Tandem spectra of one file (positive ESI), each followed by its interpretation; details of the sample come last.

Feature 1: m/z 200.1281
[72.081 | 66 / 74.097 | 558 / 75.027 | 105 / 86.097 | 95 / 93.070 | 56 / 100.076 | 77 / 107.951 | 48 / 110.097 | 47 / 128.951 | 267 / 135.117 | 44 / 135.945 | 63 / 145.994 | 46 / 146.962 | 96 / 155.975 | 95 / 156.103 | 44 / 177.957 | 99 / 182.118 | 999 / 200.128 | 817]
Composition C10H18NO3+; not identified further. RT 1.9 min.
Fragment ions: 200.128 C10H18NO3+ (precursor); 182.118 C10H16NO2+; 156.103 C8H14NO2+; 110.097 C7H12N+; 100.076 C5H10NO+; 93.070 C7H9+; 86.097 C5H12N+; 74.097 C4H12N+; 72.081 C4H10N+

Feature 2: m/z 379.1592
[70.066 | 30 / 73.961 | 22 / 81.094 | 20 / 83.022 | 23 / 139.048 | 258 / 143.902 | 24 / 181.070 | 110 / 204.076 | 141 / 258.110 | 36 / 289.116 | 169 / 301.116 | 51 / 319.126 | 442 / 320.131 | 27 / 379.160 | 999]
Not annotated. RT 1.9 min.

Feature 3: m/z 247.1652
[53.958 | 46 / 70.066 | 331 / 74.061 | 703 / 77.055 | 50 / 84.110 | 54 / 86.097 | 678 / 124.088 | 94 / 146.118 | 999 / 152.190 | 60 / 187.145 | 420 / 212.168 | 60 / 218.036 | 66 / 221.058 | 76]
Ion C11H23N2O4+, likely [M+H]+ of C11H22N2O4; structure open. Likely class: Carboxylic acids and derivatives. RT 2.2 min.
Structure candidates for C11H22N2O4 [M+H]+, most likely first: COC(=O)C(CC(C)C)NC(=O)C(N)C(C)O (in silico) (10%); CCC(C)C(NC(=O)C(N)C(C)O)C(=O)OC (in silico) (3%); none of these (87%)
Fragment ions: 187.145 C9H19N2O2+; 146.118 C7H16NO2+; 86.097 C5H12N+; 74.061 C3H8NO+; 70.066 C4H8N+

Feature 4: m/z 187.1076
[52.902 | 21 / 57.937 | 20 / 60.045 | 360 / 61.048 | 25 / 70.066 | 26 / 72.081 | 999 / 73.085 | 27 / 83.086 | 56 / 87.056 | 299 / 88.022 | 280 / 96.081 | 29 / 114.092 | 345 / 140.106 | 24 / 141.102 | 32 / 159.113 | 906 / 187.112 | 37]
Composition C8H15N2O3+; not identified further. Likely class: Carboxylic acids and derivatives. RT 2.1 min.
Fragment ions: 159.113 C7H15N2O2+; 114.092 C6H12NO+; 87.056 C3H7N2O+; 83.086 C6H11+; 72.081 C4H10N+; 60.045 C2H6NO+

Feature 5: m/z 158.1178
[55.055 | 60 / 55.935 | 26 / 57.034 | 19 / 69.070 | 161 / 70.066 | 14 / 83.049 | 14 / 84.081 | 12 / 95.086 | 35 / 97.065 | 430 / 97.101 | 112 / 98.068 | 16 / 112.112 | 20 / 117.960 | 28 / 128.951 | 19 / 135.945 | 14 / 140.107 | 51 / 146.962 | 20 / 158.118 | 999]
Composition C8H16NO2+; not identified further. RT 2.0 min.
Fragment ions: 158.118 C8H16NO2+ (precursor); 140.107 C8H14NO+; 112.112 C7H14N+; 97.101 C7H13+; 97.065 C6H9O+; 95.086 C7H11+; 69.070 C5H9+; 57.034 C3H5O+; 55.055 C4H7+

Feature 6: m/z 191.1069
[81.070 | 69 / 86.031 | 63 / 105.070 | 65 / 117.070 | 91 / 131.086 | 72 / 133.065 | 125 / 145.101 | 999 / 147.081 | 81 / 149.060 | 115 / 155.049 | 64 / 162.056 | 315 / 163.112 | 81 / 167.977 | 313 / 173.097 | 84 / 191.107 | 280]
Composition C12H15O2+; not identified further. Possibly formed in the source. RT 2.1 min.
Fragment ions: 191.107 C12H15O2+ (precursor); 173.097 C12H13O+; 163.112 C11H15O+; 149.060 C9H9O2+; 147.081 C10H11O+; 145.101 C11H13+; 133.065 C9H9O+; 131.086 C10H11+; 117.070 C9H9+; 105.070 C8H9+; 81.070 C6H9+

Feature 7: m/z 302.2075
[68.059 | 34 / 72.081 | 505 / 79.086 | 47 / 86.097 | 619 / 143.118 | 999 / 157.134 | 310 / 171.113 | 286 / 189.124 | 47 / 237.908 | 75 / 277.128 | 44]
Ion C14H28N3O4+, likely [M+H]+ of C14H27N3O4; structure open. RT 2.2 min.
Structure candidates for C14H27N3O4 [M+H]+, most likely first: Ala-Val-Ile, CCC(C)C(NC(=O)C(NC(=O)C(C)N)C(C)C)C(=O)O (17%); Ala-Val-Leu, CC(C)CC(NC(=O)C(NC(=O)C(C)N)C(C)C)C(=O)O (12%); none of these (71%)
Fragment ions: 189.124 C8H17N2O3+; 171.113 C8H15N2O2+; 157.134 C8H17N2O+; 143.118 C7H15N2O+; 86.097 C5H12N+; 72.081 C4H10N+

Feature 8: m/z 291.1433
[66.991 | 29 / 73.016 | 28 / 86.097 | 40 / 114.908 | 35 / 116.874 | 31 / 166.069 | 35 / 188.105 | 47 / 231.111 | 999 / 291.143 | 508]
No annotation. RT 2.3 min.

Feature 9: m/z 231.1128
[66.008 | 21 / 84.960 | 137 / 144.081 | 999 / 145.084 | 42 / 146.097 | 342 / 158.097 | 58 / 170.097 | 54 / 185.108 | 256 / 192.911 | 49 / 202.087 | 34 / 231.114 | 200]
Ion C13H15N2O2+, likely [M+H]+ of C13H14N2O2; structure open. RT 1.8 min.
Fragment ions: 231.114 C13H15N2O2+ (precursor); 185.108 C12H13N2+; 170.097 C12H12N+; 158.097 C11H12N+; 146.097 C10H12N+; 144.081 C10H10N+

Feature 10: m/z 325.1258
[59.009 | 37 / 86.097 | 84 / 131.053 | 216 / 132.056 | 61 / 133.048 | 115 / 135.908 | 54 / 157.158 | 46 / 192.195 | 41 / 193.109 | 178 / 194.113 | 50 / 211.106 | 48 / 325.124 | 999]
Not annotated. RT 2.3 min.

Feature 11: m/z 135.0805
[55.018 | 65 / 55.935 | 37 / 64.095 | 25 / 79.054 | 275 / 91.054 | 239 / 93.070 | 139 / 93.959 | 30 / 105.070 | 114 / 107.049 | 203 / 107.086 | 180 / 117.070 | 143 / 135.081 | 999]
Composition C9H11O+; not identified further. RT 2.1 min.
Fragment ions: 135.081 C9H11O+ (precursor); 117.070 C9H9+; 107.086 C8H11+; 107.049 C7H7O+; 105.070 C8H9+; 93.070 C7H9+; 91.054 C7H7+; 79.054 C6H7+; 55.018 C3H3O+

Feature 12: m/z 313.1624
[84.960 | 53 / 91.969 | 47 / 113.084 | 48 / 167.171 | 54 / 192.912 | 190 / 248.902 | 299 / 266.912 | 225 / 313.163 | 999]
Unknown. RT 2.3 min.

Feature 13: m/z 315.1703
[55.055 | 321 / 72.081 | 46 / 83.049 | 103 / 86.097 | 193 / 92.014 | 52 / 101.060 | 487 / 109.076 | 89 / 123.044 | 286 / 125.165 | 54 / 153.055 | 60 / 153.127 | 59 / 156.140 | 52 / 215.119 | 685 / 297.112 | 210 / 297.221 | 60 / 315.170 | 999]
Ion formula probably C18H23N2O3+. RT 2.4 min.
Fragment ions: 315.170 C18H23N2O3+ (precursor); 215.119 C13H15N2O+; 153.127 C10H17O+; 153.055 C8H9O3+; 123.044 C7H7O2+; 109.076 C6H9N2+; 101.060 C5H9O2+; 86.097 C5H12N+; 83.049 C5H7O+; 72.081 C4H10N+; 55.055 C4H7+

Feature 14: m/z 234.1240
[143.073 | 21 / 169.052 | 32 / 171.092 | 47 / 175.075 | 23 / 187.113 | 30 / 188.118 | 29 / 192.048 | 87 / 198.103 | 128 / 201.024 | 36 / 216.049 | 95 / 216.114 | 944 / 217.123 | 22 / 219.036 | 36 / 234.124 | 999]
Ion formula probably C12H16N3O2+. RT 2.3 min.
Fragment ions: 234.124 C12H16N3O2+ (precursor); 216.114 C12H14N3O+; 198.103 C12H12N3+; 171.092 C11H11N2+

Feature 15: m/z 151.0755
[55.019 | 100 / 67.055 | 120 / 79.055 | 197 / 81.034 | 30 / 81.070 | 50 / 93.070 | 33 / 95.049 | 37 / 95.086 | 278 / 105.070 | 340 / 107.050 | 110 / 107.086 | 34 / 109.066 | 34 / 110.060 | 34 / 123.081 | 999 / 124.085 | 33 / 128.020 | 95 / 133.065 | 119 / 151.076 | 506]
Composition C9H11O2+; not identified further. RT 2.2 min.
Structure candidates for C9H12O3 [M+H-H2O]+, most likely first: 4-(cyclopenten-1-yl)-4-oxobutanoic acid, O=C(O)CCC(=O)C1=CCCC1 (12%); 3-(4-oxocyclohex-2-en-1-yl)propanoic acid, O=C(O)CCC1C=CC(=O)CC1 (8%); none of these (80%)
Fragment ions: 151.076 C9H11O2+ (precursor); 133.065 C9H9O+; 123.081 C8H11O+; 107.050 C7H7O+; 105.070 C8H9+; 95.086 C7H11+; 81.070 C6H9+; 79.055 C6H7+; 67.055 C5H7+; 55.019 C3H3O+

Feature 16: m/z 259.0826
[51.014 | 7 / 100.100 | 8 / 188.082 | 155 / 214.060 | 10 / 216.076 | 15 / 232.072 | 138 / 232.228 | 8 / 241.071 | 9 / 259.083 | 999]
Ion C12H11N4O3+, likely [M+H]+ of C12H10N4O3; structure open. Likely class: Pteridines and derivatives. RT 2.4 min.
Structure candidates for C12H10N4O3 [M+H]+, most likely first: 8-methoxy-7-methyl-1H-benzo[g]pteridine-2,4-dione, COc1cc2nc3[nH]c(=O)[nH]c(=O)c3nc2cc1C (10%); 11-hydroxylumichrome, Cc1cc2nc3[nH]c(=O)[nH]c(=O)c3nc2cc1CO (7%); none of these (83%)
Fragment ions: 259.083 C12H11N4O3+ (precursor); 232.072 C11H10N3O3+; 216.076 C11H10N3O2+; 188.082 C10H10N3O+

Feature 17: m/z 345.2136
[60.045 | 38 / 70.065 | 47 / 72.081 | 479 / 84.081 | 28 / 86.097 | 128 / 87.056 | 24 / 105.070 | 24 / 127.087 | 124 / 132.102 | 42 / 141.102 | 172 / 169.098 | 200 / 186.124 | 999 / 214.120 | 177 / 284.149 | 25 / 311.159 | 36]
Ion C15H29N4O5+, likely [M+H]+ of C15H28N4O5; structure open. RT 2.1 min.
Structure candidates for C15H28N4O5 [M+H]+, most likely first: Asn-Val-Ile, CCC(C)C(NC(=O)C(NC(=O)C(N)CC(N)=O)C(C)C)C(=O)O (11%); Asn-Val-Leu, CC(C)CC(NC(=O)C(NC(=O)C(N)CC(N)=O)C(C)C)C(=O)O (5%); none of these (84%)
Fragment ions: 214.120 C9H16N3O3+; 186.124 C8H16N3O2+; 169.098 C8H13N2O2+; 141.102 C7H13N2O+; 132.102 C6H14NO2+; 127.087 C6H11N2O+; 86.097 C5H12N+; 72.081 C4H10N+; 70.065 C4H8N+

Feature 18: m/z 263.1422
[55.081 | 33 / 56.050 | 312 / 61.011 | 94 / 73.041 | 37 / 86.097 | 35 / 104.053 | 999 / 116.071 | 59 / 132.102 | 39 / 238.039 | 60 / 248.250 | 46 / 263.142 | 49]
Ion C11H23N2O3S+, likely [M+H]+ of C11H22N2O3S; structure open. Likely class: Carboxylic acids and derivatives. RT 1.8 min.
Structure candidates for C11H22N2O3S [M+H]+, most likely first: methionylisoleucine, CCC(C)C(NC(=O)C(N)CCSC)C(=O)O (30%); Met-Leu, CSCCC(N)C(=O)NC(CC(C)C)C(=O)O (17%); none of these (53%)
Fragment ions: 263.142 C11H23N2O3S+ (precursor); 116.071 C5H10NO2+; 104.053 C4H10NS+; 61.011 C2H5S+; 56.050 C3H6N+

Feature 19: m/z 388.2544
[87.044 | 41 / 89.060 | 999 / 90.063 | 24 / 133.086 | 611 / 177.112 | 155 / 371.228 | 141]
C16H34O9, seen as [M+NH4]+; assigned to Octaethylene glycol, OCCOCCOCCOCCOCCOCCOCCOCCO. Likely class: Organooxygen compounds. RT 2.5 min.
Structure candidates for C16H34O9 [M+NH4]+, most likely first: Octaethylene glycol, OCCOCCOCCOCCOCCOCCOCCOCCO (90%); none of these (10%)
Fragment ions: 371.228 C16H35O9+; 177.112 C8H17O4+; 133.086 C6H13O3+; 89.060 C4H9O2+; 87.044 C4H7O2+

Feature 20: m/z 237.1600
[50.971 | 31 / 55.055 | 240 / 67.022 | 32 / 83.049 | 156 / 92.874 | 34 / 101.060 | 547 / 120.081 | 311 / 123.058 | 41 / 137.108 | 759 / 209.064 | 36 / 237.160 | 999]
Composition C13H21N2O2+; not identified further. RT 1.3 min.
Fragment ions: 237.160 C13H21N2O2+ (precursor); 137.108 C8H13N2+; 120.081 C8H10N+; 101.060 C5H9O2+; 83.049 C5H7O+; 55.055 C4H7+

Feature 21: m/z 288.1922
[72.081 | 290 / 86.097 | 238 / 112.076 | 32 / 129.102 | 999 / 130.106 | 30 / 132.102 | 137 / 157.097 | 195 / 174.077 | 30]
Ion C13H26N3O4+, likely [M+H]+ of C13H25N3O4; structure open. Likely class: Carboxylic acids and derivatives. RT 2.1 min.
Structure candidates for C13H25N3O4 [M+H]+, most likely first: Gly-Val-Leu, CC(C)CC(NC(=O)C(NC(=O)CN)C(C)C)C(=O)O (32%); Gly-Val-Ile, CCC(C)C(NC(=O)C(NC(=O)CN)C(C)C)C(=O)O (7%); none of these (61%)
Fragment ions: 157.097 C7H13N2O2+; 132.102 C6H14NO2+; 129.102 C6H13N2O+; 86.097 C5H12N+; 72.081 C4H10N+

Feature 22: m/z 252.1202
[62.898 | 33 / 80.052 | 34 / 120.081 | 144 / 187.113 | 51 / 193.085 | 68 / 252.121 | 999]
Not annotated. RT 2.4 min.

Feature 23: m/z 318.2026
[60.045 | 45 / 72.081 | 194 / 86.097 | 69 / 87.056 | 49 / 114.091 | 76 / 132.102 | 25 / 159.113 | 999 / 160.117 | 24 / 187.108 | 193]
Ion C14H28N3O5+, likely [M+H]+ of C14H27N3O5; structure open. Likely class: Carboxylic acids and derivatives. RT 2.1 min.
Structure candidates for C14H27N3O5 [M+H]+, most likely first: Ser-Val-Leu, CC(C)CC(NC(=O)C(NC(=O)C(N)CO)C(C)C)C(=O)O (15%); Ser-Val-Ile, CCC(C)C(NC(=O)C(NC(=O)C(N)CO)C(C)C)C(=O)O (12%); none of these (73%)
Fragment ions: 187.108 C8H15N2O3+; 159.113 C7H15N2O2+; 114.091 C6H12NO+; 87.056 C3H7N2O+; 86.097 C5H12N+; 72.081 C4H10N+; 60.045 C2H6NO+

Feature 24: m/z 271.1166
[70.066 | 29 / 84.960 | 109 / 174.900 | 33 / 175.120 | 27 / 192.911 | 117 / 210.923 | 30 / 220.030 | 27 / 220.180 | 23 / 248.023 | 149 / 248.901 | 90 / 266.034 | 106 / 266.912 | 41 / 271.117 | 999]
No confident match or formula. RT 2.4 min.

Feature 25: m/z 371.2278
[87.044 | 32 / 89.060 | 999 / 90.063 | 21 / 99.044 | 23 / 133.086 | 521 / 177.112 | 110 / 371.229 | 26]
C16H34O9, seen as [M+H]+; assigned to Octaethylene glycol, OCCOCCOCCOCCOCCOCCOCCOCCO. Likely class: Organooxygen compounds. RT 2.5 min.
Structure candidates for C16H34O9 [M+H]+, most likely first: Octaethylene glycol, OCCOCCOCCOCCOCCOCCOCCOCCO (92%); none of these (8%)
Fragment ions: 371.229 C16H35O9+ (precursor); 177.112 C8H17O4+; 133.086 C6H13O3+; 89.060 C4H9O2+

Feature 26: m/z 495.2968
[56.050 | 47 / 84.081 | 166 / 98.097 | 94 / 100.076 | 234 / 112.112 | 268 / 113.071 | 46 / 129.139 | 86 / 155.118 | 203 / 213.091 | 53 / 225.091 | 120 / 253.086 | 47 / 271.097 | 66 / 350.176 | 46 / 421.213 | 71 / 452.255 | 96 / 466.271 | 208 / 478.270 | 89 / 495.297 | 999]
Ion C28H39N4O4+, likely [M+H]+ of C28H38N4O4; structure open. Likely class: Macrolactams. RT 2.5 min.
Structure candidates for C28H38N4O4 [M+H]+, most likely first: O=C1CC2NCCCNCCCCN(CCCN1)C(=O)CCc1ccc(O)c(c1)Oc1ccc2cc1 (in silico) (18%); none of these (82%)
Fragment ions: 495.297 C28H39N4O4+ (precursor); 478.270 C28H36N3O4+; 466.271 C27H36N3O4+; 452.255 C26H34N3O4+; 421.213 C25H29N2O4+; 350.176 C22H24NO3+; 271.097 C16H15O4+; 253.086 C16H13O3+; 225.091 C15H13O2+; 213.091 C14H13O2+; 155.118 C8H15N2O+; 129.139 C7H17N2+; 113.071 C5H9N2O+; 112.112 C7H14N+; 100.076 C5H10NO+; 98.097 C6H12N+; 84.081 C5H10N+; 56.050 C3H6N+

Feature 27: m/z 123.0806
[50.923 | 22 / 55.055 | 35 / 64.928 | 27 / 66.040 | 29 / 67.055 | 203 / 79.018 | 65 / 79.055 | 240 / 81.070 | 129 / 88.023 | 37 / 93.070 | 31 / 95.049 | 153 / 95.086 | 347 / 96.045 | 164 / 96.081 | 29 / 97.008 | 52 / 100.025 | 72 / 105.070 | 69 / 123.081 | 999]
Ion C8H11O+, likely [M+H]+ of C8H10O; structure open. RT 1.5 min.
Fragment ions: 123.081 C8H11O+ (precursor); 105.070 C8H9+; 95.086 C7H11+; 95.049 C6H7O+; 93.070 C7H9+; 81.070 C6H9+; 79.055 C6H7+; 79.018 C5H3O+; 67.055 C5H7+; 55.055 C4H7+

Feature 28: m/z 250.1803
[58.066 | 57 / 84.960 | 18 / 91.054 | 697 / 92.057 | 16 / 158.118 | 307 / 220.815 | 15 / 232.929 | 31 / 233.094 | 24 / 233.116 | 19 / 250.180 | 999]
Ion C15H24NO2+, likely [M]+ of C15H24NO2; structure open. Likely class: Benzene and substituted derivatives. RT 2.2 min.
Structure candidates for C15H24NO2 [M]+, most likely first: C[N+](C)(CCCCCC(=O)O)Cc1ccccc1 (in silico) (23%); none of these (77%)
Fragment ions: 250.180 C15H24NO2+ (precursor); 158.118 C8H16NO2+; 91.054 C7H7+; 58.066 C3H8N+

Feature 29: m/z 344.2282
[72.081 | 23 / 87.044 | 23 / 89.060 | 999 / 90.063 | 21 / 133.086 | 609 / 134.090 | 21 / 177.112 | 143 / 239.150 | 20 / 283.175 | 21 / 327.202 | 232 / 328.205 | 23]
C14H30O8, seen as [M+NH4]+; assigned to heptaethylene glycol, OCCOCCOCCOCCOCCOCCOCCO. Likely class: Organooxygen compounds. RT 2.2 min.
Structure candidates for C14H30O8 [M+NH4]+, most likely first: heptaethylene glycol, OCCOCCOCCOCCOCCOCCOCCO (96%); none of these (4%)
Fragment ions: 327.202 C14H31O8+; 177.112 C8H17O4+; 133.086 C6H13O3+; 89.060 C4H9O2+

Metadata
Organism or sample type: Rattus norvegicus
Mass spectrometer: Q Exactive
Preparation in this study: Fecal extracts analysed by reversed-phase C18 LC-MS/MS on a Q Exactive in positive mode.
Setting: chronic disruption of rhythms
Treatment: prebiotic diet
Material: feces
Data set: ONR Primary - Rat - fecal
Repository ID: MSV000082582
